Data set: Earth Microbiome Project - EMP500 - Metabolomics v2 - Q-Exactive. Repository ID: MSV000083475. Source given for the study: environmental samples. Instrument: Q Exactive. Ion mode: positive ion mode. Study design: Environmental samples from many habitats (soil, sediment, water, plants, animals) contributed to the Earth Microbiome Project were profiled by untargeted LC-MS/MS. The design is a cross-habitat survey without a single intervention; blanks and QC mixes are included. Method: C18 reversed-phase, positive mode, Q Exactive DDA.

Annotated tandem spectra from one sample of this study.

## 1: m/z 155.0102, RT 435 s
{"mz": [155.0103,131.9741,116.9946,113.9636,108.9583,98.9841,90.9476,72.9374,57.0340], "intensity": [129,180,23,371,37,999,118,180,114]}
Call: Ion formula C3H8O5P+; adduct and structure open.
Candidates, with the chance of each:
Glycerol 3-phosphate, O=P(O)(O)OCC(O)CO as [M+H-H2O]+ (0.30)
glycerol 1,2-cyclic phosphate, O=P1(O)OCC(CO)O1 as [M+H]+ (0.03)
something else (0.67)
Peak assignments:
57.0340: C3H5O+
98.9841: H4O4P+
155.0103: C3H8O5P+ precursor

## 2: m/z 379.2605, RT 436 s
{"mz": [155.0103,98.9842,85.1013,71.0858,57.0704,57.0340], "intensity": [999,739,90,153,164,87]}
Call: Likely formula C19H39O5P ([M+H]+, ion C19H40O5P+).
Peak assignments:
57.0340: C3H5O+
57.0704: C4H9+
71.0858: C5H11+
85.1013: C6H13+
98.9842: H4O4P+
155.0103: C3H8O5P+

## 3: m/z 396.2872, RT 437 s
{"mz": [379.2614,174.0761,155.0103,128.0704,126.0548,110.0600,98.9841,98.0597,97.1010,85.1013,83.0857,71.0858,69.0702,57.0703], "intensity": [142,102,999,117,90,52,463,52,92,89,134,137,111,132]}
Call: Ion formula C19H43NO5P+; adduct and structure open.
Candidates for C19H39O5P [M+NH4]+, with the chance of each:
CCCCCCCCCCCCCCCCOCC1COP(=O)(O)O1 (0.17)
something else (0.83)
Peak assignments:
57.0703: C4H9+
69.0702: C5H9+
71.0858: C5H11+
83.0857: C6H11+
85.1013: C6H13+
97.1010: C7H13+
98.9841: H4O4P+
155.0103: C3H8O5P+
379.2614: C19H40O5P+

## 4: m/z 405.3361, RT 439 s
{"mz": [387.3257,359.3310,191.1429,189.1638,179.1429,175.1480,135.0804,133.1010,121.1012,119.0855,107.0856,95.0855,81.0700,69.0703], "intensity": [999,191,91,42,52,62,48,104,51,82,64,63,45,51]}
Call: Ion formula C26H45O3+; adduct and structure open.
Peak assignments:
69.0703: C5H9+
81.0700: C6H9+
95.0855: C7H11+
107.0856: C8H11+
119.0855: C9H11+
121.1012: C9H13+
133.1010: C10H13+
135.0804: C9H11O+
175.1480: C13H19+
179.1429: C12H19O+
189.1638: C14H21+
191.1429: C13H19O+
359.3310: C25H43O+
387.3257: C26H43O2+

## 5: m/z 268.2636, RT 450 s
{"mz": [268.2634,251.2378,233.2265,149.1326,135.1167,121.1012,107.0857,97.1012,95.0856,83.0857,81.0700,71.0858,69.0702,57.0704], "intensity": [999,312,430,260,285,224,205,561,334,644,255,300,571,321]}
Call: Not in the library, but it fragments like FA 18:1 amide offset by -14.0157 = -CH2. That gives C17H33NO ([M+H]+). Probably one CH2 fewer (demethylated form or lower homolog); the site is not known.
Peak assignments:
57.0704: C4H9+
69.0702: C5H9+
71.0858: C5H11+
81.0700: C6H9+
83.0857: C6H11+
95.0856: C7H11+
97.1012: C7H13+
107.0857: C8H11+
121.1012: C9H13+
135.1167: C10H15+
233.2265: C17H29+
251.2378: C17H31O+
268.2634: C17H34NO+ precursor

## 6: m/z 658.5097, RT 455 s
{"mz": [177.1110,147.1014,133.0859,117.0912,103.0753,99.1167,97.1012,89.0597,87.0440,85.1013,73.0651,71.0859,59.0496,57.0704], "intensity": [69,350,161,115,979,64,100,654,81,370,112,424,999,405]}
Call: Likely formula C33H68O11 ([M+NH4]+, ion C33H72NO11+). Class: Organooxygen compounds.
Candidates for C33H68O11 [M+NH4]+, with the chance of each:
CCCCCCCCCCCCOCCOCCOCCOCCOCCOCCOCCOCCOCCOCCOC (0.50)
CCCCCCCCCCCCOCCOCCCOCCOCCOCCOCCOCCOCCOCCOCCO (0.07)
CCCCCCCCCCCCOCCOCCOCCOCCOCCOCCOCCOCCOCCOCCCO (0.03)
something else (0.40)
Peak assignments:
57.0704: C4H9+
59.0496: C3H7O+
71.0859: C5H11+
73.0651: C4H9O+
85.1013: C6H13+
87.0440: C4H7O2+
89.0597: C4H9O2+
97.1012: C7H13+
99.1167: C7H15+
103.0753: C5H11O2+
117.0912: C6H13O2+
133.0859: C6H13O3+
147.1014: C7H15O3+

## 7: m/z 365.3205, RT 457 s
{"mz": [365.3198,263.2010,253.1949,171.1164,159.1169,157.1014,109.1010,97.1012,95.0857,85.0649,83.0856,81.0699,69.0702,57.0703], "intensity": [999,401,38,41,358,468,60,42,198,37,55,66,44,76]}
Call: Ion formula C27H41+; adduct and structure open. This ion alone may not settle the call.
Peak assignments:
57.0703: C4H9+
69.0702: C5H9+
81.0699: C6H9+
83.0856: C6H11+
95.0857: C7H11+
97.1012: C7H13+
109.1010: C8H13+
157.1014: C12H13+
159.1169: C12H15+
171.1164: C13H15+
253.1949: C19H25+
365.3198: C27H41+ precursor

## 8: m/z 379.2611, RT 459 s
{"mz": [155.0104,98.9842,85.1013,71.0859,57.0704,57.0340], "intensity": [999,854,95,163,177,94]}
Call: Likely formula C19H39O5P ([M+H]+, ion C19H40O5P+).
Peak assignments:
57.0340: C3H5O+
57.0704: C4H9+
71.0859: C5H11+
85.1013: C6H13+
98.9842: H4O4P+
155.0104: C3H8O5P+

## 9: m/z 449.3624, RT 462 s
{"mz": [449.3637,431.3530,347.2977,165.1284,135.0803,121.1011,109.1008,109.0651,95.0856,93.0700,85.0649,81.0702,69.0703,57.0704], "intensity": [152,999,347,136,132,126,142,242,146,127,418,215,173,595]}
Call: Ion formula probably C28H49O4+.
Peak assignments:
57.0704: C4H9+
69.0703: C5H9+
81.0702: C6H9+
85.0649: C5H9O+
93.0700: C7H9+
95.0856: C7H11+
109.0651: C7H9O+
109.1008: C8H13+
121.1011: C9H13+
135.0803: C9H11O+
165.1284: C11H17O+
431.3530: C28H47O3+
449.3637: C28H49O4+ precursor

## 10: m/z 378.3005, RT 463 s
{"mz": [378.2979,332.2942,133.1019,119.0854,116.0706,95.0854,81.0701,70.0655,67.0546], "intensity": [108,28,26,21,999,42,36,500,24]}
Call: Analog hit: 3-hydroxyhexadecanoyl proline | CCCCCCCCCCCCCC(O)CC(=O)N1CCCC1C(=O)O | [M+H-H2O]+ | delta +26.0157 | +C2H2. That gives C23H40NO3+. Most simply C2H2 more (two carbons and a double bond), position undetermined.
Peak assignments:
67.0546: C5H7+
70.0655: C4H8N+
81.0701: C6H9+
95.0854: C7H11+
116.0706: C5H10NO2+
119.0854: C9H11+
133.1019: C10H13+
332.2942: C22H38NO+
378.2979: C23H40NO3+ precursor

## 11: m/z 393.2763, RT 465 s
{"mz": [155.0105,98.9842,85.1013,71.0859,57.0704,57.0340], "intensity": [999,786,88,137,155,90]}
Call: Ion formula C20H42O5P+; adduct and structure open.
Candidates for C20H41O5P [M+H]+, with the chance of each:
CCCCCCCCCCCCCCCCCOCC1COP(=O)(O)O1 (0.14)
CC(C)CCCCCCCCCCCCCCOCC1COP(=O)(O)O1 (in silico) (0.04)
something else (0.82)
Peak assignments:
57.0340: C3H5O+
57.0704: C4H9+
71.0859: C5H11+
85.1013: C6H13+
98.9842: H4O4P+
155.0105: C3H8O5P+

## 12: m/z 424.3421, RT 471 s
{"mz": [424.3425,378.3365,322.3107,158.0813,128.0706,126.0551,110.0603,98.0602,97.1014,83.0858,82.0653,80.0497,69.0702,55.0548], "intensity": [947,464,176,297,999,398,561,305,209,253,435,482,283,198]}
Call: Ion formula C25H46NO4+; adduct and structure open.
Peak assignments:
55.0548: C4H7+
69.0702: C5H9+
80.0497: C5H6N+
82.0653: C5H8N+
83.0858: C6H11+
97.1014: C7H13+
98.0602: C5H8NO+
110.0603: C6H8NO+
126.0551: C6H8NO2+
128.0706: C6H10NO2+
158.0813: C7H12NO3+
322.3107: C21H40NO+
378.3365: C24H44NO2+
424.3425: C25H46NO4+ precursor

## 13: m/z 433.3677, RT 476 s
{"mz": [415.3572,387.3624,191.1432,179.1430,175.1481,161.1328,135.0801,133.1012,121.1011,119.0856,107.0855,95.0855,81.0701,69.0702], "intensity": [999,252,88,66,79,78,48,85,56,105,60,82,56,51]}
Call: Ion formula C28H49O3+; adduct and structure open.
Peak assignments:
69.0702: C5H9+
81.0701: C6H9+
95.0855: C7H11+
107.0855: C8H11+
119.0856: C9H11+
121.1011: C9H13+
133.1012: C10H13+
135.0801: C9H11O+
161.1328: C12H17+
175.1481: C13H19+
179.1430: C12H19O+
191.1432: C13H19O+
387.3624: C27H47O+
415.3572: C28H47O2+

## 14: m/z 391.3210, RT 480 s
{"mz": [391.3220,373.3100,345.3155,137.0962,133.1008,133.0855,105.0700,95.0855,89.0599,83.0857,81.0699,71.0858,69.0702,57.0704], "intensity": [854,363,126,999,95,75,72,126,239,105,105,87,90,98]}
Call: Ion formula probably C25H43O3+.
Peak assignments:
57.0704: C4H9+
69.0702: C5H9+
71.0858: C5H11+
81.0699: C6H9+
83.0857: C6H11+
95.0855: C7H11+
105.0700: C8H9+
133.1008: C10H13+
137.0962: C9H13O+
345.3155: C24H41O+
373.3100: C25H41O2+
391.3220: C25H43O3+ precursor

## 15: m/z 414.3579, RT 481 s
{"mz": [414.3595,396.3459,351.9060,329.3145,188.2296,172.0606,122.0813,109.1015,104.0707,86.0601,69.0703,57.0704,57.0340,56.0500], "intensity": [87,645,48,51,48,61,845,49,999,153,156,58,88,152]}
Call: Ion formula C24H48NO4+; adduct and structure open.
Peak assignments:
56.0500: C3H6N+
57.0340: C3H5O+
57.0704: C4H9+
69.0703: C5H9+
86.0601: C4H8NO+
104.0707: C4H10NO2+
109.1015: C8H13+
122.0813: C4H12NO3+
414.3595: C24H48NO4+ precursor

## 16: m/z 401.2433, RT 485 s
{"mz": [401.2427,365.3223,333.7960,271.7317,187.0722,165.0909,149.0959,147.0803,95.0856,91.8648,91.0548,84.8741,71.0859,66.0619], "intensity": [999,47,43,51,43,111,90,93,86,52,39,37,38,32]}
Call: Likely formula C19H39O5P ([M+Na]+, ion C19H39NaO5P+). This ion alone may not settle the call.
Peak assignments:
71.0859: C5H11+
91.0548: C7H7+
95.0856: C7H11+
147.0803: C10H11O+
149.0959: C10H13O+
165.0909: C10H13O2+
401.2427: C19H39NaO5P+ precursor

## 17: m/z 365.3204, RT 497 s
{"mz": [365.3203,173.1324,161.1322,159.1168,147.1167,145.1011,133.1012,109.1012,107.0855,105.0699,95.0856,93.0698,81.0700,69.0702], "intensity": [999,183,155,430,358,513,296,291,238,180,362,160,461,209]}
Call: Ion formula C27H41+; adduct and structure open.
Peak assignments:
69.0702: C5H9+
81.0700: C6H9+
93.0698: C7H9+
95.0856: C7H11+
105.0699: C8H9+
107.0855: C8H11+
109.1012: C8H13+
133.1012: C10H13+
145.1011: C11H13+
147.1167: C11H15+
159.1168: C12H15+
161.1322: C12H17+
173.1324: C13H17+
365.3203: C27H41+ precursor

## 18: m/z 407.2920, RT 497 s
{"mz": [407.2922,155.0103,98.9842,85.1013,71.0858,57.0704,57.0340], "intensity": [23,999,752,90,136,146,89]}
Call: Likely formula C21H43O5P ([M+H]+, ion C21H44O5P+).
Candidates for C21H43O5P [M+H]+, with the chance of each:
CCCCCCCCCCCCCCCCCCOCC1COP(=O)(O)O1 (0.25)
CCCCCCCCCCCCCCCCCCOP1(=O)OCC(CO)O1 (in silico) (0.05)
something else (0.70)
Peak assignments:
57.0340: C3H5O+
57.0704: C4H9+
71.0858: C5H11+
85.1013: C6H13+
98.9842: H4O4P+
155.0103: C3H8O5P+
407.2922: C21H44O5P+ precursor

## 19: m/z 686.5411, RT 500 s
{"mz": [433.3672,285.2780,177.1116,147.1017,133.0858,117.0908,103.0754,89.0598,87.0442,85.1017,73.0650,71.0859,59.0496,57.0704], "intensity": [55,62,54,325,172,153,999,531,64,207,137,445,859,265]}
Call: Likely formula C35H72O11 ([M+NH4]+, ion C35H76NO11+).
Candidates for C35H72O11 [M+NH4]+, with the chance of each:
CCCCCCCCCCCCCCOCCOCCOCCOCCOCCOCCOCCOCCOCCOCCOC (in silico) (0.19)
CCCCCCCCCCCCCCCOCCOCCOCCOCCOCCOCCOCCOCCOCCOCCO (0.05)
something else (0.76)
Peak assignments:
57.0704: C4H9+
59.0496: C3H7O+
71.0859: C5H11+
73.0650: C4H9O+
85.1017: C6H13+
87.0442: C4H7O2+
89.0598: C4H9O2+
103.0754: C5H11O2+
117.0908: C6H13O2+
133.0858: C6H13O3+
147.1017: C7H15O3+
177.1116: C8H17O4+
285.2780: C18H37O2+

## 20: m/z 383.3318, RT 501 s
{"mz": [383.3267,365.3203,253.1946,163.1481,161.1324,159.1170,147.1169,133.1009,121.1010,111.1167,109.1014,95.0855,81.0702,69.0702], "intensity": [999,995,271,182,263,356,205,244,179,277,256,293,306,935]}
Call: [M+H]+ of C27H42O. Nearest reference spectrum zymosterone, CC(C)=CCCC(C)C1CCC2C3=C(CCC21C)C1(C)CCC(=O)CC1CC3; the fit is partial, so an isomer is as likely.
Peak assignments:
69.0702: C5H9+
81.0702: C6H9+
95.0855: C7H11+
109.1014: C8H13+
121.1010: C9H13+
133.1009: C10H13+
147.1169: C11H15+
159.1170: C12H15+
161.1324: C12H17+
163.1481: C12H19+
253.1946: C19H25+
365.3203: C27H41+
383.3267: C27H43O+ precursor

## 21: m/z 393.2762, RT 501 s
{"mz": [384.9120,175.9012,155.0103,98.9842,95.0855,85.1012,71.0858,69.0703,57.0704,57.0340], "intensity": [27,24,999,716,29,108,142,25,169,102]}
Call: Ion formula C20H42O5P+; adduct and structure open.
Candidates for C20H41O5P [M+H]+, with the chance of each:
CCCCCCCCCCCCCCCCCOCC1COP(=O)(O)O1 (0.14)
CC(C)CCCCCCCCCCCCCCOCC1COP(=O)(O)O1 (in silico) (0.04)
something else (0.82)
Peak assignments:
57.0340: C3H5O+
57.0704: C4H9+
71.0858: C5H11+
85.1012: C6H13+
98.9842: H4O4P+
155.0103: C3H8O5P+

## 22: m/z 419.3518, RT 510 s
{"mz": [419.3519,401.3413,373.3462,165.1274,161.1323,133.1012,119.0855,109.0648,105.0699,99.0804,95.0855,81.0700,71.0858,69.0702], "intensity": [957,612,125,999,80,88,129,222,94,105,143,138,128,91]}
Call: Ion formula C27H47O3+; adduct and structure open.
Peak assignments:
69.0702: C5H9+
71.0858: C5H11+
81.0700: C6H9+
95.0855: C7H11+
99.0804: C6H11O+
105.0699: C8H9+
109.0648: C7H9O+
119.0855: C9H11+
133.1012: C10H13+
161.1323: C12H17+
165.1274: C11H17O+
373.3462: C26H45O+
401.3413: C27H45O2+
419.3519: C27H47O3+ precursor

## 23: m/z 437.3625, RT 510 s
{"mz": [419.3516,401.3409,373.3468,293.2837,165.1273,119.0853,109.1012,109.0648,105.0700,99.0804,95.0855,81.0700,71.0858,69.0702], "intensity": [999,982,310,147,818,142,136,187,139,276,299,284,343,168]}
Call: Ion formula C27H49O4+; adduct and structure open.
Peak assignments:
69.0702: C5H9+
71.0858: C5H11+
81.0700: C6H9+
95.0855: C7H11+
99.0804: C6H11O+
105.0700: C8H9+
109.0648: C7H9O+
109.1012: C8H13+
119.0853: C9H11+
165.1273: C11H17O+
293.2837: C20H37O+
373.3468: C26H45O+
401.3409: C27H45O2+
419.3516: C27H47O3+

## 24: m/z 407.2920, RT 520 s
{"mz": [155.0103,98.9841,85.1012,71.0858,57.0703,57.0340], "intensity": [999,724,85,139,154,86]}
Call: Likely formula C21H43O5P ([M+H]+, ion C21H44O5P+).
Candidates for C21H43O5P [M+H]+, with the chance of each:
CCCCCCCCCCCCCCCCCCOCC1COP(=O)(O)O1 (0.25)
CCCCCCCCCCCCCCCCCCOP1(=O)OCC(CO)O1 (in silico) (0.05)
something else (0.70)
Peak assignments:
57.0340: C3H5O+
57.0703: C4H9+
71.0858: C5H11+
85.1012: C6H13+
98.9841: H4O4P+
155.0103: C3H8O5P+

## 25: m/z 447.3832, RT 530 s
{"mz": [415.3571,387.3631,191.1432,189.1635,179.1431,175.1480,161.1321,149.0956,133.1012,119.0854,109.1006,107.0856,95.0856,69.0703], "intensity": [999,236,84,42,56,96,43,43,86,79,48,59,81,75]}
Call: Ion formula C29H51O3+; adduct and structure open.
Peak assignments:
69.0703: C5H9+
95.0856: C7H11+
107.0856: C8H11+
109.1006: C8H13+
119.0854: C9H11+
133.1012: C10H13+
149.0956: C10H13O+
161.1321: C12H17+
175.1480: C13H19+
179.1431: C12H19O+
189.1635: C14H21+
191.1432: C13H19O+
387.3631: C27H47O+
415.3571: C28H47O2+

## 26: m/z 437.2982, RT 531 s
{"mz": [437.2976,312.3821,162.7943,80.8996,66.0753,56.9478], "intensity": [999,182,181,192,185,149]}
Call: No annotation.

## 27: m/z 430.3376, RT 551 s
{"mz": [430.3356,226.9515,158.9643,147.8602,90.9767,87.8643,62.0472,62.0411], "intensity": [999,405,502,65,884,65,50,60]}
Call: No confident match or formula.

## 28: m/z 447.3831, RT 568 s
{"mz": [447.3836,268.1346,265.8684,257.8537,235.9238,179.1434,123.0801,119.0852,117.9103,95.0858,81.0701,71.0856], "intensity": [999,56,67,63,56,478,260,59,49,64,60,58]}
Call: Ion formula C29H51O3+; adduct and structure open.
Peak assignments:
71.0856: C5H11+
81.0701: C6H9+
95.0858: C7H11+
119.0852: C9H11+
123.0801: C8H11O+
179.1434: C12H19O+
447.3836: C29H51O3+ precursor
